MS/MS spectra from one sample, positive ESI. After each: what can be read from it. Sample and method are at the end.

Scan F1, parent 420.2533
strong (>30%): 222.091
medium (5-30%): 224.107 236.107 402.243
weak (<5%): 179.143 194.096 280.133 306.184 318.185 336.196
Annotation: The ion is C27H34NO3+. It comes off at 12.6 min.
Assigned peaks: 402.243 C27H32NO2+ (loss of H2O); 336.196 C22H26NO2+ (loss of C5H8O); 318.185 C22H24NO+; 236.107 C16H14NO+; 224.107 C15H14NO+; 222.091 C15H12NO+

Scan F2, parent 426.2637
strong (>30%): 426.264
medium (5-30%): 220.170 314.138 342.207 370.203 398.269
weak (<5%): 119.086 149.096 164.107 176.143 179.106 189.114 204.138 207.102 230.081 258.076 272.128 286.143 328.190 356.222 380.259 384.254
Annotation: Likely formula C26H35NO4 ([M+H]+, ion C26H36NO4+). It comes off at 12.4 min.
Assigned peaks: 426.264 precursor; 398.269 C25H36NO3+ (loss of CO); 384.254 C24H34NO3+ (loss of C2H2O); 370.203 C22H28NO4+ (loss of C4H8); 356.222 C22H30NO3+ (loss of C4H6O); 342.207 C21H28NO3+ (loss of C5H8O); 328.190 C20H26NO3+ (loss of C6H10O); 314.138 C18H20NO4+; 286.143 C17H20NO3+; 220.170 C14H22NO+; 207.102 C12H15O3+; 204.138 C13H18NO+; 179.106 C11H15O2+; 149.096 C10H13O+; 119.086 C9H11+

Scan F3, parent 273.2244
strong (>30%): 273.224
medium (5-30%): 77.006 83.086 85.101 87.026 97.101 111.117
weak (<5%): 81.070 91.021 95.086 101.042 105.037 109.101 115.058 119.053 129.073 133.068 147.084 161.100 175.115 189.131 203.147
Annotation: Likely formula C16H32OS ([M+H]+, ion C16H33OS+). It comes off at 12.9 min.
Assigned peaks: 273.224 precursor; 203.147 C11H23OS+ (loss of C5H10); 189.131 C10H21OS+ (loss of C6H12); 175.115 C9H19OS+ (loss of C7H14); 161.100 C8H17OS+; 147.084 C7H15OS+; 133.068 C6H13OS+; 129.073 C7H13S+; 119.053 C5H11OS+; 115.058 C6H11S+; 111.117 C8H15+; 109.101 C8H13+; 105.037 C4H9OS+; 101.042 C5H9S+; 97.101 C7H13+; 95.086 C7H11+; 91.021 C3H7OS+; 87.026 C4H7S+; 85.101 C6H13+; 83.086 C6H11+; 81.070 C6H9+; 77.006 C2H5OS+

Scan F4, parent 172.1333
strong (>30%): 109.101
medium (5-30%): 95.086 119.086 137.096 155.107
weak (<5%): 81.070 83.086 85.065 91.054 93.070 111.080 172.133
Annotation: Likely formula C9H14O2 ([M+NH4]+, ion C9H18NO2+). It comes off at 12.7 min.
Assigned peaks: 172.133 precursor; 155.107 C9H15O2+ (loss of NH3); 137.096 C9H13O+ (loss of H2O + NH3); 119.086 C9H11+ (loss of 2 H2O + NH3); 109.101 C8H13+ (loss of CH5NO2); 95.086 C7H11+ (loss of C2H7NO2); 83.086 C6H11+ (loss of C3H7NO2); 81.070 C6H9+ (loss of C3H9NO2)

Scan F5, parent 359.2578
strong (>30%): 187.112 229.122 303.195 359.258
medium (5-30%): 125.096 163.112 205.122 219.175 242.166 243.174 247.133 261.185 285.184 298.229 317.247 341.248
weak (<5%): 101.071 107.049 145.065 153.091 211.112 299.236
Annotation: The ion is C23H35O3+. Class: Benzene and substituted derivatives. It comes off at 12.3 min.
Assigned peaks: 359.258 precursor; 341.248 C23H33O2+ (loss of H2O); 317.247 C21H33O2+ (loss of C2H2O); 303.195 C19H27O3+ (loss of C4H8); 299.236 C21H31O+ (loss of C2H4O2); 285.184 C19H25O2+ (loss of C4H10O); 261.185 C17H25O2+ (loss of C6H10O); 247.133 C15H19O3+; 243.174 C17H23O+; 242.166 C17H22O+•; 229.122 C15H17O2+; 219.175 C15H23O+; 205.122 C13H17O2+; 187.112 C13H15O+; 163.112 C11H15O+; 153.091 C9H13O2+; 145.065 C10H9O+; 125.096 C8H13O+; 107.049 C7H7O+

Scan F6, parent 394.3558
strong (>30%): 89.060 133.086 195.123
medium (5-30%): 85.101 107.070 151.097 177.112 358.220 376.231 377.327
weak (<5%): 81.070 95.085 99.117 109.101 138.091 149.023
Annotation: Likely formula C21H44O5 ([M+NH4]+, ion C21H48NO5+). Class: Organooxygen compounds. It comes off at 12.8 min.
Chance of each structure for C21H44O5 [M+NH4]+: 2-[2-[2-(2-tridecoxyethoxy)ethoxy]ethoxy]ethanol, CCCCCCCCCCCCCOCCOCCOCCOCCO 0.30; 2-[2-[2-[2-(11-methyldodecoxy)ethoxy]ethoxy]ethoxy]ethanol, CC(C)CCCCCCCCCCOCCOCCOCCOCCO 0.05; other 0.65
Assigned peaks: 377.327 C21H45O5+ (loss of NH3); 195.123 C8H19O5+; 151.097 C6H15O4+; 107.070 C4H11O3+; 85.101 C6H13+

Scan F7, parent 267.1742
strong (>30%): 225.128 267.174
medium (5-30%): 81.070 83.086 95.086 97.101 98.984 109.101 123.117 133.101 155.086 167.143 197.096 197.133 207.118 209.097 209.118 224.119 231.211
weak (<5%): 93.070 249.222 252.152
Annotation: The ion is C19H23O+. It comes off at 12.5 min.
Assigned peaks: 267.174 precursor; 225.128 C16H17O+ (loss of C3H6); 224.119 C16H16O+•; 209.097 C15H13O+ (loss of C4H10); 207.118 C16H15+ (loss of C3H8O); 197.133 C15H17+ (loss of C4H6O); 197.096 C14H13O+ (loss of C5H10); 167.143 C11H19O+; 155.086 C12H11+; 133.101 C10H13+; 123.117 C9H15+; 109.101 C8H13+; 97.101 C7H13+; 95.086 C7H11+; 83.086 C6H11+; 81.070 C6H9+

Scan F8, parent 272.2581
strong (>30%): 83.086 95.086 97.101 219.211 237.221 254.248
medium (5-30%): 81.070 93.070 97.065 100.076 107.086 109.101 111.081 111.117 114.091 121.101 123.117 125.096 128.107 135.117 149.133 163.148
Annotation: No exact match. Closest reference: 16-hydroxypalmitic acid, O=C(O)CCCCCCCCCCCCCCCO ([M+H]+ 273.2424), shifted by -0.9840 (+HN -O). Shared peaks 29, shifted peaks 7. Likely C16H33NO2, observed as [M+H]+. Probably O replaced by NH (such as acid to amide); the site is not known. The formula is firmer than the structure. It comes off at 12.5 min.
Assigned peaks: 254.248 C16H32NO+ (loss of H2O); 237.221 C16H29O+ (loss of H2O + NH3); 219.211 C16H27+ (loss of 2 H2O + NH3); 149.133 C11H17+; 135.117 C10H15+; 128.107 C7H14NO+; 125.096 C8H13O+; 123.117 C9H15+; 121.101 C9H13+; 114.091 C6H12NO+; 111.117 C8H15+; 111.081 C7H11O+; 109.101 C8H13+; 107.086 C8H11+; 100.076 C5H10NO+; 97.101 C7H13+; 97.065 C6H9O+; 95.086 C7H11+; 93.070 C7H9+; 83.086 C6H11+; 81.070 C6H9+

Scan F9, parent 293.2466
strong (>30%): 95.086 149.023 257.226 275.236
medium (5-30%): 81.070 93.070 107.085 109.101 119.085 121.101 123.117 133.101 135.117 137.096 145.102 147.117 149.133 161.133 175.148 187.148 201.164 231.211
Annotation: The ion is C19H33O2+. It comes off at 12.6 min.
Assigned peaks: 275.236 C19H31O+ (loss of H2O); 257.226 C19H29+ (loss of 2 H2O); 231.211 C17H27+ (loss of C2H6O2); 175.148 C13H19+; 161.133 C12H17+; 149.133 C11H17+; 147.117 C11H15+; 145.102 C11H13+; 137.096 C9H13O+; 135.117 C10H15+; 133.101 C10H13+; 123.117 C9H15+; 121.101 C9H13+; 119.085 C9H11+; 109.101 C8H13+; 107.085 C8H11+; 95.086 C7H11+; 93.070 C7H9+; 81.070 C6H9+

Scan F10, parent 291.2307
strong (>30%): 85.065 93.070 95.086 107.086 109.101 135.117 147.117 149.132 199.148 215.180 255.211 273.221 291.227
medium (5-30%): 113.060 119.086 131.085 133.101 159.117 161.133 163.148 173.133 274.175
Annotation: Level 3: C19H30O2 | [M+H]+ | Androsterone or isomer | CC12CCC3C(CCC4CC(O)CCC43C)C1CCC2=O The isomer Dihydrotestosterone (CC12CCC3C(CCC4CC(=O)CCC43C)C1CCC2O) fits about as well. Belongs to Lipids and lipid-like molecules / Steroids and steroid derivatives. It comes off at 12.5 min.
Assigned peaks: 273.221 C19H29O+ (loss of H2O); 255.211 C19H27+ (loss of 2 H2O); 215.180 C16H23+ (loss of C3H8O2); 173.133 C13H17+; 161.133 C12H17+; 159.117 C12H15+; 149.132 C11H17+; 147.117 C11H15+; 135.117 C10H15+; 133.101 C10H13+; 131.085 C10H11+; 119.086 C9H11+; 109.101 C8H13+; 107.086 C8H11+; 95.086 C7H11+; 93.070 C7H9+

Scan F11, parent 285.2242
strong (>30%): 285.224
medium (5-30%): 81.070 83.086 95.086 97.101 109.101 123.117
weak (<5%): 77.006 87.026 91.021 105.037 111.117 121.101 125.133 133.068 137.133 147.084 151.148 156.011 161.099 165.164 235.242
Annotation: Likely formula C17H32OS ([M+H]+, ion C17H33OS+). It comes off at 12.9 min.
Assigned peaks: 285.224 precursor; 235.242 C17H31+ (loss of H2OS); 165.164 C12H21+; 161.099 C8H17OS+; 151.148 C11H19+; 147.084 C7H15OS+; 137.133 C10H17+; 133.068 C6H13OS+; 125.133 C9H17+; 123.117 C9H15+; 121.101 C9H13+; 111.117 C8H15+; 109.101 C8H13+; 105.037 C4H9OS+; 97.101 C7H13+; 95.086 C7H11+; 91.021 C3H7OS+; 87.026 C4H7S+; 83.086 C6H11+; 81.070 C6H9+; 77.006 C2H5OS+

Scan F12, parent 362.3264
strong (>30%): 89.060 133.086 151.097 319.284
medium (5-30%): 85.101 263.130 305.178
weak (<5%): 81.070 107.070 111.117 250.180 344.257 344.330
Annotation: The ion is C20H44NO4+. Class: Organooxygen compounds. It comes off at 12.9 min.
Assigned peaks: 319.284 C18H39O4+ (loss of C2H5N); 151.097 C6H15O4+; 107.070 C4H11O3+; 85.101 C6H13+

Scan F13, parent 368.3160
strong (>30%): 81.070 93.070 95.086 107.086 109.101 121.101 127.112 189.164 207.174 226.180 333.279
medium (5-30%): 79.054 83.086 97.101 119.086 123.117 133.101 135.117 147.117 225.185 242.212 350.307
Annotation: Likely formula C22H41NO3 ([M+H]+, ion C22H42NO3+). It comes off at 12.6 min.
Assigned peaks: 350.307 C22H40NO2+ (loss of H2O); 333.279 C22H37O2+ (loss of H2O + NH3); 242.212 C14H28NO2+; 226.180 C13H24NO2+; 225.185 C14H25O2+; 207.174 C14H23O+; 189.164 C14H21+; 147.117 C11H15+; 135.117 C10H15+; 133.101 C10H13+; 127.112 C8H15O+; 123.117 C9H15+; 121.101 C9H13+; 119.086 C9H11+; 109.101 C8H13+; 107.086 C8H11+; 97.101 C7H13+; 95.086 C7H11+; 93.070 C7H9+; 83.086 C6H11+; 81.070 C6H9+; 79.054 C6H7+

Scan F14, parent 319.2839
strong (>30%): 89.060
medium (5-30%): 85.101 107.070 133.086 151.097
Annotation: Formula C18H38O4, ion [M+H]+. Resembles Triethylene Glycol Monododecyl Ether (C(CCCCCCCCCC)COCCOCCOCCO) but not peak for peak; possibly an isomer. Branching and double-bond position are not determined by this spectrum. Co-elutes with F12, which gives this ion as a fragment: possibly formed in the source. It comes off at 12.9 min.
Assigned peaks: 151.097 C6H15O4+; 107.070 C4H11O3+; 85.101 C6H13+

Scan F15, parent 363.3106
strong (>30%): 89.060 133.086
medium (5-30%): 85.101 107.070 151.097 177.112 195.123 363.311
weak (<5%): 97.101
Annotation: The ion is C20H43O5+. Class: Organooxygen compounds. It comes off at 12.8 min.
Assigned peaks: 363.311 precursor; 195.123 C8H19O5+; 151.097 C6H15O4+; 107.070 C4H11O3+; 85.101 C6H13+

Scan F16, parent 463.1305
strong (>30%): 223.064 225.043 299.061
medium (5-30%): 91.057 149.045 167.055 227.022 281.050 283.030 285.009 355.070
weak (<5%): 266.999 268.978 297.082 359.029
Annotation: The ion is C23H22F3N2O3S+. It comes off at 12.5 min.
Assigned peaks: 359.029 C17H9F2N2O3S+; 91.057 C4H11S+

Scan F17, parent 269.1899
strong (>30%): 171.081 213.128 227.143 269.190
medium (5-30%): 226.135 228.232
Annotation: The ion is C19H25O+. It comes off at 12.6 min.
Assigned peaks: 269.190 precursor; 227.143 C16H19O+ (loss of C3H6); 213.128 C15H17O+ (loss of C4H8); 171.081 C12H11O+ (loss of C7H14)

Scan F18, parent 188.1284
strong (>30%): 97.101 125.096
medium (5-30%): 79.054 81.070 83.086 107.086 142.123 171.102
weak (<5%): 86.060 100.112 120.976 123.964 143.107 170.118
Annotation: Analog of Azelaic acid (O=C(O)CCCCCCCC(=O)O); mass difference -0.9840, +HN -O. (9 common, 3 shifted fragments) Likely C9H17NO3, observed as [M+H]+. Likely change: O replaced by NH (such as acid to amide). The scaffold is a hypothesis. It comes off at 12.7 min.
Assigned peaks: 171.102 C9H15O3+ (loss of NH3); 170.118 C9H16NO2+ (loss of H2O); 143.107 C8H15O2+ (loss of CH3NO); 142.123 C8H16NO+ (loss of CH2O2); 125.096 C8H13O+ (loss of CH5NO2); 107.086 C8H11+ (loss of CH7NO3); 100.112 C6H14N+ (loss of C3H4O3); 97.101 C7H13+ (loss of C2H5NO3); 86.060 C4H8NO+; 83.086 C6H11+; 81.070 C6H9+; 79.054 C6H7+

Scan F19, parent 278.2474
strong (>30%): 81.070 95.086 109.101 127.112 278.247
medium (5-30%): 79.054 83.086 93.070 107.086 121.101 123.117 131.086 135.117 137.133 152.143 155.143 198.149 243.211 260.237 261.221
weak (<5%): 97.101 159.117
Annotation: The ion is C18H32NO+. It comes off at 12.6 min.
Assigned peaks: 278.247 precursor; 261.221 C18H29O+ (loss of NH3); 260.237 C18H30N+ (loss of H2O); 243.211 C18H27+ (loss of H2O + NH3); 155.143 C10H19O+; 152.143 C10H18N+; 137.133 C10H17+; 135.117 C10H15+; 131.086 C10H11+; 127.112 C8H15O+; 123.117 C9H15+; 121.101 C9H13+; 109.101 C8H13+; 107.086 C8H11+; 97.101 C7H13+; 95.086 C7H11+; 93.070 C7H9+; 83.086 C6H11+; 81.070 C6H9+; 79.054 C6H7+

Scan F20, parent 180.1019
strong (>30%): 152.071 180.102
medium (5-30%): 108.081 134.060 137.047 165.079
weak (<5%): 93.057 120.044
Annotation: Likely formula C10H13NO2 ([M+H]+, ion C10H14NO2+). Class: Benzene and substituted derivatives. It comes off at 13.0 min.
Chance of each structure for C10H13NO2 [M+H]+: ethyl 4-(methylamino)benzoate, CCOC(=O)c1ccc(NC)cc1 0.33; other 0.67
Assigned peaks: 180.102 precursor; 165.079 C9H11NO2+•; 152.071 C8H10NO2+ (loss of C2H4); 137.047 C7H7NO2+•; 134.060 C8H8NO+ (loss of C2H6O); 120.044 C7H6NO+ (loss of C3H8O); 108.081 C7H10N+ (loss of C3H4O2)

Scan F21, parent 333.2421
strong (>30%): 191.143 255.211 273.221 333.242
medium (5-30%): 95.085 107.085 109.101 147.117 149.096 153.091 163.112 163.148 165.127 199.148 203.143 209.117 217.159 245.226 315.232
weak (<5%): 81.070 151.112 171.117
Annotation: The ion is C21H33O3+. Class: Prenol lipids. It comes off at 12.9 min.
Assigned peaks: 333.242 precursor; 315.232 C21H31O2+ (loss of H2O); 273.221 C19H29O+ (loss of C2H4O2); 255.211 C19H27+ (loss of C2H6O3); 245.226 C18H29+ (loss of C3H4O3); 217.159 C15H21O+; 209.117 C12H17O3+; 203.143 C14H19O+; 199.148 C15H19+; 191.143 C13H19O+; 171.117 C13H15+; 165.127 C11H17O+; 163.148 C12H19+; 163.112 C11H15O+; 153.091 C9H13O2+; 151.112 C10H15O+; 149.096 C10H13O+; 147.117 C11H15+; 109.101 C8H13+; 107.085 C8H11+; 95.085 C7H11+; 81.070 C6H9+

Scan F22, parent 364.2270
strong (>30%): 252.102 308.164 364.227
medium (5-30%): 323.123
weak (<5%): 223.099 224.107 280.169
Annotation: Likely formula C24H29NO2 ([M+H]+, ion C24H30NO2+). It comes off at 12.4 min.
Chance of each structure for C24H29NO2 [M+H]+: COc1c(C(C)(C)C)cc(-c2cc3ccccn3c2C=O)cc1C(C)(C)C 0.07; CCC(C)c1cc(-c2cc3ccccn3c2C=O)cc(C(C)CC)c1OC 0.06; other 0.87
Assigned peaks: 364.227 precursor; 308.164 C20H22NO2+ (loss of C4H8); 252.102 C16H14NO2+; 224.107 C15H14NO+

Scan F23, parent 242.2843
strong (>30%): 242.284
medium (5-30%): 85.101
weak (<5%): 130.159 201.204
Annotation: The ion is C16H36N+. Class: Organonitrogen compounds. It comes off at 12.7 min.
Assigned peaks: 242.284 precursor; 130.159 C8H20N+; 85.101 C6H13+

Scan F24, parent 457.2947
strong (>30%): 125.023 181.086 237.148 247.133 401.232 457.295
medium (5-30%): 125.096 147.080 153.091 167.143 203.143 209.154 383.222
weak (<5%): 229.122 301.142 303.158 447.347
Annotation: The ion is C28H41O5+. It comes off at 12.5 min.
Assigned peaks: 457.295 precursor; 401.232 C24H33O5+ (loss of C4H8); 383.222 C24H31O4+ (loss of C4H10O); 247.133 C15H19O3+; 237.148 C14H21O3+; 209.154 C13H21O2+; 203.143 C14H19O+; 181.086 C10H13O3+; 167.143 C11H19O+; 153.091 C9H13O2+; 147.080 C10H11O+; 125.096 C8H13O+; 125.023 C6H5O3+

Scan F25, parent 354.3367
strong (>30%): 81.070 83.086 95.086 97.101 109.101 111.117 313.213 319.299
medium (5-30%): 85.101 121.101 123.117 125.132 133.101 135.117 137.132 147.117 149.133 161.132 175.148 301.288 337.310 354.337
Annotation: The ion is C22H44NO2+. It comes off at 12.4 min.
Assigned peaks: 354.337 precursor; 337.310 C22H41O2+ (loss of NH3); 319.299 C22H39O+ (loss of H2O + NH3); 301.288 C22H37+ (loss of 2 H2O + NH3); 175.148 C13H19+; 161.132 C12H17+; 149.133 C11H17+; 147.117 C11H15+; 137.132 C10H17+; 135.117 C10H15+; 133.101 C10H13+; 125.132 C9H17+; 123.117 C9H15+; 121.101 C9H13+; 111.117 C8H15+; 109.101 C8H13+; 97.101 C7H13+; 95.086 C7H11+; 85.101 C6H13+; 83.086 C6H11+; 81.070 C6H9+
